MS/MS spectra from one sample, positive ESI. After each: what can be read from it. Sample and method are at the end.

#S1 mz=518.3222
(86.097,58) "C5H12N+" / (104.107,1000) "C5H14NO+" / (124.999,42) "C2H6O4P+" / (184.073,882) "C5H15NO4P+" / (500.314,142) "C26H47NO6P+ loss of H2O" / (518.323,714) "C26H49NO7P+ (precursor)"
Best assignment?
lysophosphatidylcholine; LPC 18:3; C26H48NO7P; [M+H]+.

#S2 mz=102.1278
(43.054,51) "C3H7+ loss of C3H9N" / (44.050,135) "C2H6N+ loss of C4H10" / (45.033,95) / (46.029,186) / (46.065,162) "C2H8N+ loss of C4H8" / (55.054,102) "C4H7+ loss of C2H9N" / (58.066,1000) "C3H8N+ loss of C3H8" / (73.938,250) / (74.097,345) "C4H12N+ loss of C2H4" / (102.126,357) "C6H16N+ (precursor)"
Which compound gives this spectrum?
Ion C6H16N+, likely [M+H]+ of C6H15N; structure open.
Possible structures for C6H15N [M+H]+ (probability): 39% hexylamine, CCCCCCN; 16% Triethylamine, CCN(CC)CC; 4% N,N-dimethylbutylamine, CCCCN(C)C; 41% none of these

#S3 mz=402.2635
(158.094,127) / (159.103,71) "C11H13N+•" / (172.111,42) "C12H14N+" / (270.184,35) "C18H24NO+" / (287.186,104) "C18H25NO2+•" / (288.190,77) / (356.258,472) "C23H34NO2+ loss of CH2O2" / (357.256,87) / (384.248,45) / (402.263,1000) "C24H36NO4+ (precursor)"
What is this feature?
Ion C24H36NO4+, likely [M+H]+ of C24H35NO4; structure open.

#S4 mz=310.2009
(57.071,207) "C4H9+" / (69.071,82) "C5H9+" / (89.042,64) / (171.112,75) / (209.112,66) / (219.173,763) "C15H23O+ loss of C2H5NO3" / (220.176,101) / (234.838,103) / (237.112,61) "C13H17O4+ loss of C4H11N" / (247.168,1000) "C16H23O2+ loss of CH5NO2"
Annotation?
Ion formula C17H28NO4+; adduct and structure open.

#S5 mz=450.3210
(76.040,85) "C2H6NO2+" / (158.079,96) / (161.131,55) "C12H17+" / (201.164,77) "C15H21+" / (215.179,50) "C16H23+" / (304.186,47) / (321.257,103) "C24H33+" / (339.268,145) "C24H35O+" / (414.298,1000) "C26H40NO3+ loss of 2 H2O" / (415.300,155)
Identity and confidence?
Tentative: Glycoursodeoxycholic acid (C26H43NO5, [M+H]+), CC(CCC(=O)NCC(=O)O)C1CCC2C3C(O)CC4CC(O)CCC4(C)C3CCC12C, or a close isomer. The spectrum does not separate it from glycodeoxycholic acid (CC(CCC(=O)NCC(=O)O)C1CCC2C3CCC4CC(O)CCC4(C)C3CC(O)C12C).

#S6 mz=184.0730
(45.034,111) "C2H5O+" / (56.965,54) / (60.081,183) "C3H10N+" / (71.072,96) / (86.096,1000) "C5H12N+ loss of H3PO4" / (98.985,178) "H4O4P+ loss of C5H11N" / (104.108,85) "C5H14NO+ loss of HPO3" / (125.000,812) "C2H6O4P+ loss of C3H9N" / (133.912,53) / (184.072,339) "C5H15NO4P+ (precursor)"
What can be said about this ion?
Ion formula C5H15NO4P+; adduct and structure open.

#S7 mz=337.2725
(55.054,909) "C4H7+" / (67.055,1000) "C5H7+" / (69.070,750) "C5H9+" / (79.055,272) / (81.070,885) "C6H9+" / (93.069,288) "C7H9+" / (95.086,830) "C7H11+" / (97.102,435) "C7H13+" / (109.100,360) "C8H13+" / (337.271,618) "C21H37O3+ (precursor)"
Annotation?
Ion formula C21H37O3+; adduct and structure open.

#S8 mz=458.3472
(60.082,55) / (85.027,104) / (109.102,31) "C8H13+" / (144.102,36) "C7H14NO2+" / (233.222,26) / (251.236,40) "C17H31O+" / (261.227,29) / (297.241,127) "C18H33O3+" / (381.259,33) / (458.346,1000) "C25H48NO6+ (precursor)"
Annotation?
Level 3: CAR 18:1;O2 | C25H47NO6 | [M+H]+.

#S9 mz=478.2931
(44.050,1000) "C2H6N+" / (62.060,245) "C2H8NO+" / (109.101,42) "C8H13+" / (198.051,41) "C5H13NO5P+" / (263.234,63) / (306.276,92) / (337.272,797) "C21H37O3+" / (338.277,153)
What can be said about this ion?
Level 3: LPE 18:2 | C23H44NO7P | [M+H]+. The chain is known only by its carbons and double bonds.

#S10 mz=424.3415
(60.081,243) "C3H10N+" / (85.029,947) "C4H5O2+" / (95.085,53) "C7H11+" / (97.064,89) "C6H9O+" / (144.101,55) "C7H14NO2+" / (147.041,108) / (151.151,50) / (245.227,71) "C18H29+" / (343.850,50) / (424.340,1000) "C25H46NO4+ (precursor)"
What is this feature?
Ion formula C25H46NO4+; adduct and structure open.

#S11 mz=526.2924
(44.050,108) "C2H6N+" / (81.070,61) "C6H9+" / (91.054,55) "C7H7+" / (385.273,1000) "C25H37O3+" / (386.276,145)
What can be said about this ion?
lysophosphatidylethanolamine; LPE 22:6; C27H44NO7P; [M+H]+.

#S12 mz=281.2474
(57.070,919) "C4H9+" / (67.055,560) "C5H7+" / (69.070,739) "C5H9+" / (71.086,768) "C5H11+" / (81.070,1000) "C6H9+" / (83.086,566) "C6H11+" / (93.069,308) "C7H9+" / (95.085,766) "C7H11+" / (97.101,458) "C7H13+" / (109.101,347) "C8H13+"
Best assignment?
The ion is best explained as C18H33O2+.

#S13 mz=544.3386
(104.107,347) "C5H14NO+" / (124.999,66) "C2H6O4P+" / (184.072,1000) "C5H15NO4P+" / (526.331,47) "C28H49NO6P+ loss of H2O" / (544.338,576) "C28H51NO7P+ (precursor)"
Identity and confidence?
lysophosphatidylcholine; LPC 20:4; C28H50NO7P; [M+H]+. The chain is known only by its carbons and double bonds.

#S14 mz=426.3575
(57.070,60) "C4H9+" / (58.073,73) / (60.081,88) "C3H10N+" / (69.070,83) "C5H9+" / (81.069,78) "C6H9+" / (85.029,916) "C4H5O2+" / (111.115,43) / (283.187,63) / (311.219,43) / (426.358,1000) "C25H48NO4+ (precursor)"
Best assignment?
acylcarnitine; CAR 18:1; C25H47NO4; [M+H]+. Double-bond position and branching are not determined.

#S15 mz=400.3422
(60.081,164) "C3H10N+" / (85.028,1000) "C4H5O2+" / (341.267,118) "C20H37O4+ loss of C3H9N" / (400.340,770) "C23H46NO4+ (precursor)"
Annotation?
Ion formula C23H46NO4+; adduct and structure open. Class: Fatty Acyls.

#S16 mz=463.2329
(73.028,115) "C3H5O2+" / (85.028,244) "C4H5O2+" / (113.023,199) "C5H5O3+" / (141.018,794) "C6H5O4+" / (165.092,136) "C10H13O2+" / (191.106,1000) "C12H15O2+" / (205.122,731) "C13H17O2+" / (217.122,266) "C14H17O2+" / (245.151,212) / (287.199,998) "C19H27O2+"
What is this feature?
Ion formula C25H35O8+; adduct and structure open.

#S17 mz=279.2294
(43.055,461) "C3H7+" / (67.055,398) "C5H7+" / (71.085,350) "C5H11+" / (73.040,247) / (81.069,481) "C6H9+" / (95.083,234) / (99.080,512) "C6H11O+" / (147.116,415) "C11H15+" / (165.124,284) / (219.174,1000) "C15H23O+ loss of C3H8O"
What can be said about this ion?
Ion formula C18H31O2+; adduct and structure open.

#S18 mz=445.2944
(95.084,44) "C7H11+" / (109.101,58) "C8H13+" / (147.117,94) "C11H15+" / (253.193,365) "C19H25+" / (271.205,1000) "C19H27O+" / (272.205,69) / (399.288,70) "C26H39O3+ loss of CH2O2" / (409.272,52) "C27H37O3+ loss of 2 H2O" / (427.285,49) "C27H39O4+ loss of H2O" / (445.294,221) "C27H41O5+ (precursor)"
What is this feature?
Ion formula C27H41O5+; adduct and structure open. Class: Steroids and steroid derivatives.

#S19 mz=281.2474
(55.054,428) "C4H7+" / (81.070,615) "C6H9+" / (85.028,542) "C4H5O2+" / (95.084,894) / (99.044,1000) "C5H7O2+" / (109.064,426) "C7H9O+" / (109.101,578) "C8H13+" / (119.083,418) / (147.114,457) / (205.195,355) "C15H25+ loss of C3H8O2"
Best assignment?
Ion formula C18H33O2+; adduct and structure open.

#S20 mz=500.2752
(44.050,133) "C2H6N+" / (81.070,145) "C6H9+" / (93.070,146) "C7H9+" / (117.071,120) "C9H9+" / (121.100,126) "C9H13+" / (129.067,155) / (173.131,144) / (201.165,216) "C15H21+" / (359.257,1000) "C23H35O3+" / (360.259,192)
Best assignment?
Fragments are those of a lysophosphatidylethanolamine. Mass fits LPE 20:5, C25H42NO7P, as [M+H]+.

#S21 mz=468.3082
(86.096,146) "C5H12N+" / (104.107,868) "C5H14NO+" / (184.072,1000) "C5H15NO4P+" / (285.240,43) "C17H33O3+" / (450.295,104) "C22H45NO6P+ loss of H2O" / (468.306,601) "C22H47NO7P+ (precursor)"
Which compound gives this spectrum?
[M+H]+ of LPC 14:0, C22H46NO7P (rule-based lipid annotation).

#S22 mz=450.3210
(76.040,75) "C2H6NO2+" / (109.101,52) "C8H13+" / (211.145,69) / (215.177,67) / (224.126,77) "C12H18NO3+" / (252.158,52) "C14H22NO3+" / (321.258,106) "C24H33+" / (339.267,419) "C24H35O+" / (414.299,1000) "C26H40NO3+ loss of 2 H2O" / (415.302,257)
Annotation?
[M+H]+ of C26H43NO5: Glycoursodeoxycholic acid, CC(CCC(=O)NCC(=O)O)C1CCC2C3C(O)CC4CC(O)CCC4(C)C3CCC12C, or an isomer much like it. Class: Steroids and steroid derivatives.

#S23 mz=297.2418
(43.054,486) "C3H7+" / (57.071,906) "C4H9+" / (67.054,459) "C5H7+" / (69.070,1000) "C5H9+" / (71.086,440) "C5H11+" / (81.069,787) "C6H9+" / (95.087,839) / (97.064,422) "C6H9O+" / (135.117,501) "C10H15+" / (279.228,364)
What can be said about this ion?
Ion formula C18H33O3+; adduct and structure open.

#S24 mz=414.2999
(76.039,508) "C2H6NO2+" / (147.116,149) "C11H15+" / (149.131,194) "C11H17+" / (158.079,241) / (161.132,270) "C12H17+" / (201.164,254) "C15H21+" / (215.179,244) "C16H23+" / (321.256,272) "C24H33+ loss of C2H7NO3" / (339.267,574) "C24H35O+ loss of C2H5NO2" / (414.299,1000) "C26H40NO3+ (precursor)"
Which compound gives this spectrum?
Ion formula C26H40NO3+; adduct and structure open.

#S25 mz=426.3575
(60.080,131) "C3H10N+" / (83.086,43) "C6H11+" / (85.029,745) "C4H5O2+" / (121.100,40) / (135.118,54) / (144.102,100) "C7H14NO2+" / (149.131,73) / (367.281,61) / (368.282,56) / (426.356,1000) "C25H48NO4+ (precursor)"
Identity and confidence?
acylcarnitine; CAR 18:1; C25H47NO4; [M+H]+. Double-bond position and branching are not determined.

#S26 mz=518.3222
(86.096,65) "C5H12N+" / (104.107,1000) "C5H14NO+" / (184.073,972) "C5H15NO4P+" / (185.078,41) / (335.249,42) / (500.309,96) "C26H47NO6P+ loss of H2O" / (518.322,821) "C26H49NO7P+ (precursor)"
Identity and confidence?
Fragments are those of a lysophosphatidylcholine. Mass fits LPC 18:3, C26H48NO7P, as [M+H]+. The chain is known only by its carbons and double bonds.

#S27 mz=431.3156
(97.064,554) "C6H9O+" / (97.101,218) / (177.127,216) "C12H17O+" / (269.187,334) / (297.219,173) / (367.299,251) "C26H39O+ loss of CH2O2 + H2O" / (377.283,401) "C27H37O+ loss of 3 H2O" / (395.295,1000) "C27H39O2+ loss of 2 H2O" / (413.303,415) "C27H41O3+ loss of H2O" / (431.316,551) "C27H43O4+ (precursor)"
What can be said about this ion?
C27H42O4, [M+H]+: CC(CCCC(C)C(=O)O)C1CCC2C3C(O)CC4=CC(=O)CCC4(C)C3CCC12C or an isomer (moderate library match).

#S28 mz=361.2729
(55.054,673) "C4H7+" / (67.055,1000) "C5H7+" / (69.070,641) "C5H9+" / (79.055,775) "C6H7+" / (83.085,404) "C6H11+" / (91.053,559) "C7H7+" / (93.069,656) "C7H9+" / (95.085,680) "C7H11+" / (119.084,645) "C9H11+" / (129.056,653)
Best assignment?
Ion formula C23H37O3+; adduct and structure open.

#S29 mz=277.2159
(57.071,387) / (67.055,310) / (81.071,388) / (93.070,620) "C7H9+" / (95.086,359) "C7H11+" / (97.065,198) "C6H9O+" / (107.086,1000) "C8H11+" / (121.101,691) "C9H13+" / (135.116,464) "C10H15+" / (141.127,198) "C9H17O+"
What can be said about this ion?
Ion formula C18H29O2+; adduct and structure open.

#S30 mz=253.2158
(41.039,285) "C3H5+" / (55.054,573) "C4H7+" / (57.034,382) "C3H5O+" / (57.070,391) "C4H9+" / (69.070,1000) "C5H9+" / (81.070,591) "C6H9+" / (83.086,927) "C6H11+" / (95.086,693) "C7H11+" / (98.984,752) / (109.101,432) "C8H13+"
What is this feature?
Ion formula C16H29O2+; adduct and structure open.

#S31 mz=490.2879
(86.096,118) "C5H12N+" / (104.107,992) "C5H14NO+" / (146.982,87) "C2H5NaO4P+" / (431.216,1000) "C19H37NaO7P+ loss of C3H9N" / (432.221,77) / (490.289,384) "C22H46NNaO7P+ (precursor)"
Best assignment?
Lipid LPC 14:0 (C22H46NO7P, [M+Na]+), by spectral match. Branching and the place of the chain on the backbone are not determined.

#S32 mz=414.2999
(76.039,340) "C2H6NO2+" / (109.102,116) "C8H13+" / (158.081,175) "C7H12NO3+" / (161.131,151) "C12H17+" / (215.180,160) "C16H23+" / (243.174,118) "C17H23O+" / (304.189,204) "C18H26NO3+" / (321.255,178) "C24H33+ loss of C2H7NO3" / (339.267,353) "C24H35O+ loss of C2H5NO2" / (414.298,1000) "C26H40NO3+ (precursor)"
What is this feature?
Ion formula C26H40NO3+; adduct and structure open.

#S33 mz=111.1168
(41.039,1000) "C3H5+ loss of C5H10" / (43.054,97) "C3H7+ loss of C5H8" / (55.055,422) "C4H7+ loss of C4H8" / (56.049,40) / (57.070,110) "C4H9+ loss of C4H6" / (67.054,66) "C5H7+ loss of C3H8" / (69.070,394) "C5H9+ loss of C3H6"
Which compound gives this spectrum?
Ion formula C8H15+; adduct and structure open.

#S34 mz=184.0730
(45.034,82) "C2H5O+" / (60.081,281) "C3H10N+" / (71.074,78) / (80.973,49) "H2O3P+" / (86.097,974) "C5H12N+ loss of H3PO4" / (98.984,291) "H4O4P+ loss of C5H11N" / (104.107,114) "C5H14NO+ loss of HPO3" / (125.000,1000) "C2H6O4P+ loss of C3H9N" / (166.062,49) "C5H13NO3P+ loss of H2O" / (184.073,264) "C5H15NO4P+ (precursor)"
What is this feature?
Ion formula C5H15NO4P+; adduct and structure open.

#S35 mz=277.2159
(67.055,435) "C5H7+" / (79.055,652) / (81.070,679) "C6H9+" / (93.069,1000) "C7H9+" / (95.083,442) / (107.085,534) "C8H11+" / (109.101,587) "C8H13+" / (119.085,541) "C9H11+" / (121.101,511) "C9H13+" / (135.117,913) "C10H15+"
What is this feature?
Ion formula C18H29O2+; adduct and structure open.

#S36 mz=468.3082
(86.096,50) "C5H12N+" / (104.107,927) "C5H14NO+" / (184.072,1000) "C5H15NO4P+" / (185.078,42) / (285.240,43) "C17H33O3+" / (450.298,149) "C22H45NO6P+ loss of H2O" / (468.308,552) "C22H47NO7P+ (precursor)"
Identity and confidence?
Fragments are those of a lysophosphatidylcholine. Mass fits LPC 14:0, C22H46NO7P, as [M+H]+. The spectrum gives chain length, not branching or attachment site.

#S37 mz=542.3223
(60.081,71) "C3H10N+" / (86.096,141) "C5H12N+" / (104.107,1000) "C5H14NO+" / (184.072,1000) "C5H15NO4P+" / (524.313,165) "C28H47NO6P+ loss of H2O" / (525.317,51) / (542.323,921) "C28H49NO7P+ (precursor)"
Identity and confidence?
LPC 20:5, C28H48NO7P, [M+H]+; lysophosphatidylcholine by its class-specific fragments. Double-bond position and branching are not determined.

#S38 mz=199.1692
(41.040,61) / (43.055,203) "C3H7+" / (55.055,179) "C4H7+" / (69.070,1000) "C5H9+" / (111.117,156) "C8H15+ loss of C4H8O2"
What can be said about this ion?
Ion formula C12H23O2+; adduct and structure open.
Possible structures for C12H24O3 [M+H-H2O]+ (probability): 11% CC(C)C(=O)OCC(C)(C)C(O)C(C)C; 89% none of these

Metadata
Source: Homo sapiens
Instrument: 6545 Q-TOF LC/MS
Data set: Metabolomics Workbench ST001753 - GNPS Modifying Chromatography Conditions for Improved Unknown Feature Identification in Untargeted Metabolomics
